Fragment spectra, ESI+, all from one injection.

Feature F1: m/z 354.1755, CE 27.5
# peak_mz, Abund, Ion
175.0962, 22, C8H15O4+
175.0598, 9, C7H11O5+
157.0858, 33, C8H13O3+
157.0495, 1, 
139.0752, 100, C8H11O2+
139.0392, 8, C7H7O3+
129.0546, 1, 
121.0650, 12, C8H9O+
111.0444, 4, 
97.0651, 25, C6H9O+
97.0289, 1, 
95.0493, 2, 
93.0702, 39, C7H9+
91.0548, 3, 
85.0290, 8, C4H5O2+
83.0496, 5, C5H7O+
79.0547, 52, C6H7+
69.0341, 3, 
67.0550, 1, 
61.0292, 25, C2H5O2+
ID: C14H28NO9+; most likely C14H24O9 as [M+NH4]+. No structure assigned.

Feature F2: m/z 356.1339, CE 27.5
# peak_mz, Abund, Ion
356.1337, 2, C16H22NO8+ (precursor)
321.0966, 4, C16H17O7+ (H2O + NH3 lost)
303.0859, 2, 
267.0647, 2, 
211.0757, 2, 
207.0863, 1, 
194.0815, 2, 
189.0759, 2, 
176.0703, 3, 
171.0642, 2, 
159.0653, 5, C7H11O4+
148.0754, 2, 
147.0440, 100, C9H7O2+
143.0698, 3, 
141.0545, 2, 
133.0648, 2, 
125.0599, 4, C7H9O2+
119.0492, 21, C8H7O+
113.0603, 2, 
111.0443, 4, 
107.0494, 2, 
101.0600, 2, 
99.0443, 4, 
97.0652, 2, 
97.0288, 2, 
91.0546, 7, C7H7+
85.0290, 4, 
83.0497, 9, C5H7O+
81.0339, 2, 
79.0546, 2, 
73.0290, 2, 
71.0496, 2, 
69.0342, 5, C4H5O+
67.0549, 1, 
57.0341, 1, 
55.0550, 2, 
ID: Ion formula C16H22NO8+; adduct and structure open.
Possible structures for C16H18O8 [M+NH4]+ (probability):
4-P-Coumaroylquinic acid, O=C(C=Cc1ccc(O)cc1)OC1C(O)CC(O)(C(=O)O)CC1O: 0.09
O=C(C=Cc1ccc(O)cc1)OC1CC(O)(C(=O)O)CC(O)C1O: 0.07
something else: 0.84

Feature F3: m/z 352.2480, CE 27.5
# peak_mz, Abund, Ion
301.2155, 2, 
167.1064, 100, C10H15O2+
151.1111, 1, 
149.0960, 25, C10H13O+
139.1114, 1, 
135.1166, 23, C10H15+
133.1010, 2, 
131.0853, 6, C10H11+
125.0596, 5, C7H9O2+
123.1167, 1, 
123.0443, 1, 
121.1012, 28, C9H13+
119.0854, 2, 
111.0442, 22, C6H7O2+
109.1016, 4, 
109.0650, 42, C7H9O+
107.0857, 23, C8H11+
107.0493, 2, 
105.0701, 15, C8H9+
97.0652, 2, 
95.0858, 18, C7H11+
95.0493, 7, C6H7O+
93.0702, 45, C7H9+
93.0338, 4, 
91.0546, 13, C7H7+
85.0653, 1, 
83.0497, 5, C5H7O+
81.0704, 79, C6H9+
79.0547, 56, C6H7+
69.0705, 7, C5H9+
69.0340, 1, 
67.0549, 55, C5H7+
65.0392, 2, 
57.0706, 4, C4H9+
55.0550, 5, C4H7+
53.0393, 4, C4H5+
ID: C20H34NO4+; most likely C20H30O4 as [M+NH4]+. No structure assigned.

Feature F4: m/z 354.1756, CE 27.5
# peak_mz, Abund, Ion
175.0953, 13, 
175.0789, 7, 
175.0605, 15, C7H11O5+
174.0756, 3, 
157.0857, 40, C8H13O3+
157.0690, 6, 
157.0495, 36, C7H9O4+
156.0653, 8, C7H10NO3+
145.0494, 11, C6H9O4+
139.0752, 100, C8H11O2+
139.0387, 17, C7H7O3+
129.0544, 10, C6H9O3+
127.0388, 19, C6H7O3+
121.0648, 14, C8H9O+
115.0388, 6, C5H7O3+
112.0474, 3, 
111.0443, 25, C6H7O2+
99.0444, 6, C5H7O2+
97.0650, 29, C6H9O+
97.0287, 19, C5H5O2+
95.0497, 3, 
93.0702, 42, C7H9+
87.0444, 3, 
86.0969, 11, 
85.0652, 7, C5H9O+
85.0289, 44, C4H5O2+
83.0497, 13, C5H7O+
81.0339, 8, C5H5O+
79.0547, 57, C6H7+
73.0289, 4, 
71.0498, 7, C4H7O+
69.0341, 17, C4H5O+
67.0550, 12, C5H7+
61.0291, 29, C2H5O2+
57.0342, 7, C3H5O+
55.0186, 8, C3H3O+
ID: C14H28NO9+; most likely C14H24O9 as [M+NH4]+. No structure assigned.

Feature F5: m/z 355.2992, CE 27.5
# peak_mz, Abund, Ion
355.3004, 69, C25H39O+ (precursor)
337.2881, 21, 
217.1946, 80, C16H25+
203.1794, 66, C15H23+
175.1475, 14, C13H19+
161.1325, 60, C12H17+
147.1169, 48, C11H15+
145.1016, 15, C11H13+
135.1168, 39, C10H15+
133.1012, 69, C10H13+
131.0857, 15, C10H11+
123.1170, 19, C9H15+
121.1011, 49, C9H13+
119.0854, 81, C9H11+
109.1017, 68, C8H13+
107.0857, 75, C8H11+
105.0702, 69, C8H9+
102.8966, 8, 
95.0859, 81, C7H11+
95.0492, 12, C6H7O+
93.0701, 100, C7H9+
91.0546, 17, C7H7+
81.0705, 52, C6H9+
79.0547, 13, C6H7+
69.0705, 44, C5H9+
67.0549, 14, C5H7+
60.9857, 8, 
57.0706, 12, C4H9+
55.0550, 10, C4H7+
ID: Ion formula C25H39O+; adduct and structure open.

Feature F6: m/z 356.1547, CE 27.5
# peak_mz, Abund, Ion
177.0757, 4, C7H13O5+
159.0650, 98, C7H11O4+
141.0544, 13, C7H9O3+
127.0390, 2, C6H7O3+
123.0442, 1, 
117.0545, 2, 
113.0598, 15, C6H9O2+
109.0285, 2, 
99.0443, 100, C5H7O2+
97.0288, 2, C5H5O2+
95.0494, 3, 
85.0288, 6, C4H5O2+
81.0339, 1, 
71.0497, 19, C4H7O+
69.0341, 2, C4H5O+
ID: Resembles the [M+NH4]+ spectrum of Difructose anhydride III (OCC1OC2(COC3(CO)OC(CO)C(O)C3O2)C(O)C1O, m/z 342.1395); the precursor differs by +CH2. Likely C13H22O10, observed as [M+NH4]+. Suggests one more CH2 (methylated form or homolog). The link is tentative.

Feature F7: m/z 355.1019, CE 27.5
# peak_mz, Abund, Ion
163.0387, 100, C9H7O3+
145.0283, 19, C9H5O2+
135.0439, 33, C8H7O2+
117.0336, 14, C8H5O+
107.0494, 4, C7H7O+
89.0390, 10, C7H5+
79.0547, 2, 
ID: Level 2: Chlorogenic Acid | C16H18O9 | [M+H]+ | O=C(C=Cc1ccc(O)c(O)c1)OC1CC(O)(C(=O)O)CC(O)C1O Alternative with the same formula: Cryptochlorogenic acid (O=C(C=Cc1ccc(O)c(O)c1)OC1C(O)CC(O)(C(=O)O)CC1O).

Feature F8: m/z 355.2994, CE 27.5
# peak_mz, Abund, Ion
355.2988, 57, C25H39O+ (precursor)
337.2888, 100, C25H37+ (H2O lost)
281.2261, 15, C21H29+ (C4H10O lost)
225.1629, 12, 
201.1635, 20, C15H21+
199.1483, 15, C15H19+
187.1479, 15, C14H19+
185.1320, 12, C14H17+
175.1483, 7, C13H19+
173.1326, 14, C13H17+
171.1156, 10, 
161.1323, 15, C12H17+
159.1164, 18, C12H15+
155.0856, 7, C12H11+
149.1326, 16, C11H17+
147.1167, 24, C11H15+
145.1012, 34, C11H13+
143.0858, 22, C11H11+
135.1166, 22, C10H15+
133.1010, 27, C10H13+
131.0854, 28, C10H11+
123.1168, 12, C9H15+
121.1011, 33, C9H13+
119.0856, 26, C9H11+
109.1012, 29, C8H13+
107.0858, 57, C8H11+
105.0701, 40, C8H9+
95.0858, 48, C7H11+
93.0703, 70, C7H9+
91.0546, 19, C7H7+
83.0861, 14, C6H11+
81.0703, 47, C6H9+
79.0549, 36, C6H7+
69.0705, 27, C5H9+
67.0548, 18, C5H7+
55.0550, 15, C4H7+
ID: Ion formula C25H39O+; adduct and structure open.

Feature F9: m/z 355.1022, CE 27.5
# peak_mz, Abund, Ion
193.0493, 100, C10H9O4+
153.0180, 1, 
147.0437, 1, 
85.0289, 2, 
71.0498, 1, 
ID: Ion formula C16H19O9+; adduct and structure open.
Possible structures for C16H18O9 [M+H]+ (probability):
Undulatoside A, Cc1cc(=O)c2c(O)cc(OC3OC(CO)C(O)C(O)C3O)cc2o1: 0.11
Scopolin, COc1cc2ccc(=O)oc2cc1OC1OC(CO)C(O)C(O)C1O: 0.05
something else: 0.84

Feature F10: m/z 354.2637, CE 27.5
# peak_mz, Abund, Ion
181.1009, 2, 
169.0999, 2, 
167.1060, 4, C10H15O2+
167.0853, 2, 
161.0958, 2, 
151.1118, 16, C10H15O+
149.0962, 3, 
145.1008, 2, 
141.0695, 2, 
135.1167, 13, C10H15+
133.1010, 100, C10H13+
131.0852, 9, C10H11+
123.1169, 6, C9H15+
121.1014, 19, C9H13+
121.0647, 3, 
119.0855, 5, C9H11+
117.0701, 5, C9H9+
109.1013, 7, C8H13+
109.0650, 5, C7H9O+
107.0858, 31, C8H11+
107.0495, 2, 
105.0701, 58, C8H9+
103.0545, 2, 
97.0649, 2, 
95.0858, 7, C7H11+
95.0494, 8, C6H7O+
93.0702, 37, C7H9+
91.0546, 45, C7H7+
81.0703, 18, C6H9+
79.0548, 36, C6H7+
69.0705, 5, C5H9+
67.0550, 11, C5H7+
59.0498, 4, C3H7O+
57.0706, 2, 
56.9655, 2, 
55.0549, 6, C4H7+
ID: C20H36NO4+; most likely C20H32O4 as [M+NH4]+. No structure assigned.

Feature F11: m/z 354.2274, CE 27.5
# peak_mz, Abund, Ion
187.1484, 3, 
153.0912, 9, C9H13O2+
149.0962, 28, C10H13O+
135.1167, 6, C10H15+
135.0806, 2, 
134.0725, 5, 
133.1012, 74, C10H13+
132.0526, 5, 
131.0854, 9, C10H11+
131.0492, 7, C9H7O+
125.0959, 8, C8H13O+
123.0806, 4, C8H11O+
121.1013, 10, C9H13+
121.0649, 4, C8H9O+
119.0859, 3, 
117.0702, 3, 
111.0444, 3, 
109.1016, 7, C8H13+
109.0652, 7, C7H9O+
107.0859, 100, C8H11+
107.0496, 8, C7H7O+
105.0702, 45, C8H9+
103.0545, 5, C8H7+
95.0859, 10, C7H11+
95.0495, 10, C6H7O+
93.0703, 30, C7H9+
91.0547, 30, C7H7+
83.0861, 5, C6H11+
83.0498, 4, C5H7O+
81.0704, 13, C6H9+
81.0341, 2, 
79.0548, 26, C6H7+
69.0706, 3, 
67.0550, 15, C5H7+
55.0551, 7, C4H7+
55.0187, 4, 
ID: C19H32NO5+; most likely C19H28O5 as [M+NH4]+. No structure assigned.

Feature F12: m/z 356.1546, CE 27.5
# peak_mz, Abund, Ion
177.0756, 4, C7H13O5+
159.0649, 95, C7H11O4+
141.0544, 10, C7H9O3+
117.0547, 2, 
113.0599, 14, C6H9O2+
99.0443, 100, C5H7O2+
97.0285, 1, C5H5O2+
95.0494, 3, 
85.0288, 4, C4H5O2+
71.0497, 21, C4H7O+
69.0341, 2, C4H5O+
67.0549, 2, 
ID: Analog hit: Difructose anhydride III | OCC1OC2(COC3(CO)OC(CO)C(O)C3O2)C(O)C1O | [M+NH4]+ | delta +14.0157 | +CH2. So [M+NH4]+ of C13H22O10. Most simply one more CH2 (methylated form or homolog), position undetermined. The link is tentative.

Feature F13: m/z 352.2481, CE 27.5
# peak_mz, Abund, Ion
335.2214, 6, C20H31O4+ (NH3 lost)
317.2107, 46, C20H29O3+ (H2O + NH3 lost)
299.2002, 17, C20H27O2+ (2 H2O + NH3 lost)
271.2061, 9, C19H27O+ (CH7NO3 lost)
247.1689, 13, C16H23O2+
229.1594, 5, 
229.1225, 9, 
209.1534, 5, C13H21O2+
191.1429, 5, C13H19O+
189.1276, 6, C13H17O+
161.1322, 7, C12H17+
145.1015, 5, C11H13+
137.0596, 11, C8H9O2+
135.1167, 5, C10H15+
135.0804, 5, C9H11O+
133.1014, 7, C10H13+
127.0753, 93, C7H11O2+
123.1172, 8, C9H15+
121.1012, 8, C9H13+
121.0649, 18, C8H9O+
119.0856, 7, C9H11+
109.1014, 10, C8H13+
109.0651, 11, C7H9O+
107.0857, 9, C8H11+
105.0700, 12, C8H9+
99.0808, 100, C6H11O+
95.0860, 11, C7H11+
95.0495, 4, C6H7O+
93.0702, 15, C7H9+
91.0546, 5, C7H7+
81.0704, 42, C6H9+
79.0548, 14, C6H7+
71.0498, 18, C4H7O+
69.0706, 8, C5H9+
55.0550, 5, C4H7+
55.0187, 8, C3H3O+
ID: C20H34NO4+; most likely C20H30O4 as [M+NH4]+. No structure assigned.
Possible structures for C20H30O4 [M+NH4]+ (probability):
CCCCCC(=O)C=CC1=C(CCCCCCC(=O)O)CCC1=O: 0.06
something else: 0.94

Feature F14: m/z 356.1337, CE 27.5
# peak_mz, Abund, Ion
222.0591, 5, 
221.0560, 2, 
194.0811, 17, C10H12NO3+
177.0758, 16, 
176.0703, 59, C10H10NO2+
164.0702, 2, 
164.0417, 9, 
163.0385, 7, C9H7O3+
159.0651, 8, C7H11O4+
158.0596, 16, C10H8NO+
148.0755, 53, C9H10NO+
146.0598, 14, C9H8NO+
141.0910, 1, 
136.0751, 2, 
136.0472, 2, 
135.0441, 3, 
134.0601, 1, 
132.0807, 9, C9H10N+
132.0443, 47, C8H6NO+
131.0702, 100, C6H11O3+
130.0650, 63, C9H8N+
120.0808, 5, C8H10N+
117.0547, 31, C5H9O3+
106.0654, 26, C7H8N+
99.0443, 35, C5H7O2+
97.0653, 1, 
97.0286, 6, C5H5O2+
95.0858, 3, 
85.0654, 2, 
85.0289, 12, C4H5O2+
81.0340, 4, 
71.0497, 3, 
69.0341, 5, C4H5O+
61.0291, 3, 
57.0343, 23, C3H5O+
55.0186, 3, 
ID: C16H22NO8+; most likely C16H21NO8 as [M+H]+. No structure assigned.

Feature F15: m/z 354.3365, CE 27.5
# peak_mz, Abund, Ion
354.3370, 100, C22H44NO2+ (precursor)
296.0433, 10, 
273.8671, 10, 
109.1014, 11, C8H13+
95.0859, 52, C7H11+
81.0705, 10, C6H9+
70.0656, 11, C4H8N+
69.0705, 42, C5H9+
58.0661, 18, C3H8N+
57.0708, 17, C4H9+
55.0551, 11, C4H7+
ID: Ion formula C22H44NO2+; adduct and structure open.

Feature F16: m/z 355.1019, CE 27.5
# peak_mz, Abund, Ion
163.0387, 100, C9H7O3+
147.0436, 3, 
145.0283, 21, C9H5O2+
135.0439, 35, C8H7O2+
117.0335, 18, C8H5O+
107.0494, 5, C7H7O+
95.0495, 1, 
89.0389, 12, C7H5+
79.0547, 2, 
ID: Neutral formula C16H18O9 ([M+H]+); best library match Chlorogenic Acid, SMILES O=C(C=Cc1ccc(O)c(O)c1)OC1CC(O)(C(=O)O)CC(O)C1O. Alternative with the same formula: Cryptochlorogenic acid (O=C(C=Cc1ccc(O)c(O)c1)OC1C(O)CC(O)(C(=O)O)CC1O).

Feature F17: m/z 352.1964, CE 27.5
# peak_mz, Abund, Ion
173.1170, 43, C9H17O3+
162.0550, 1, 
155.1065, 100, C9H15O2+
153.1274, 2, 
137.1321, 1, 
137.0960, 58, C9H13O+
127.1119, 3, C8H15O+
125.0960, 2, 
119.0855, 17, C9H11+
113.0600, 1, C6H9O2+
111.0807, 26, C7H11O+
109.1014, 92, C8H13+
109.0287, 1, C6H5O2+
107.0860, 4, C8H11+
99.0809, 3, C6H11O+
99.0443, 6, 
97.0650, 3, C6H9O+
97.0288, 2, C5H5O2+
95.0859, 41, C7H11+
95.0496, 1, C6H7O+
93.0702, 12, C7H9+
91.0546, 7, C7H7+
85.0654, 1, C5H9O+
85.0289, 10, C4H5O2+
83.0497, 3, C5H7O+
81.0704, 24, C6H9+
81.0340, 1, C5H5O+
79.0548, 3, C6H7+
71.0498, 17, 
69.0705, 7, C5H9+
69.0340, 6, C4H5O+
67.0549, 26, C5H7+
61.0292, 1, C2H5O2+
57.0343, 4, C3H5O+
55.0550, 4, C4H7+
55.0187, 2, C3H3O+
ID: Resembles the [M+NH4]+ spectrum of [(2S,3R,4S,5S,6R)-3,4,5-trihydroxy-6-(hydroxymethyl)oxan-2-yl] (2E,6E)-8-hydroxy-2,6-dimethylocta-2,6-dienoate (CC(=CCO)CCC=C(C)C(=O)OC1OC(CO)C(O)C(O)C1O, m/z 364.1966); the precursor differs by -C. Likely C15H26O8, observed as [M+NH4]+. The formula is firmer than the structure.

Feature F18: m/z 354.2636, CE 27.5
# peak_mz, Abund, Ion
231.1739, 11, 
191.1430, 12, C13H19O+
187.1477, 17, C14H19+
173.1321, 11, C13H17+
159.1163, 16, C12H15+
157.1010, 16, C12H13+
149.0953, 10, 
147.1167, 16, C11H15+
145.1010, 29, C11H13+
143.0855, 21, C11H11+
135.1164, 12, C10H15+
135.0802, 10, C9H11O+
133.1010, 24, C10H13+
131.0855, 26, C10H11+
129.0700, 12, C10H9+
123.1168, 86, C9H15+
121.1013, 22, C9H13+
121.0648, 19, C8H9O+
119.0855, 35, C9H11+
117.0700, 13, C9H9+
109.1014, 36, C8H13+
109.0649, 11, C7H9O+
107.0858, 48, C8H11+
105.0701, 55, C8H9+
99.0806, 12, C6H11O+
95.0858, 46, C7H11+
95.0495, 14, C6H7O+
93.0702, 44, C7H9+
91.0547, 43, C7H7+
81.0704, 100, C6H9+
79.0547, 43, C6H7+
71.0498, 10, C4H7O+
69.0705, 44, C5H9+
67.0549, 43, C5H7+
57.0707, 11, C4H9+
55.0550, 31, C4H7+
ID: C20H36NO4+; most likely C20H32O4 as [M+NH4]+. No structure assigned.

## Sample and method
Species named by the depositors: Illicium henryi
Acquired on: Q Exactive
Dataset: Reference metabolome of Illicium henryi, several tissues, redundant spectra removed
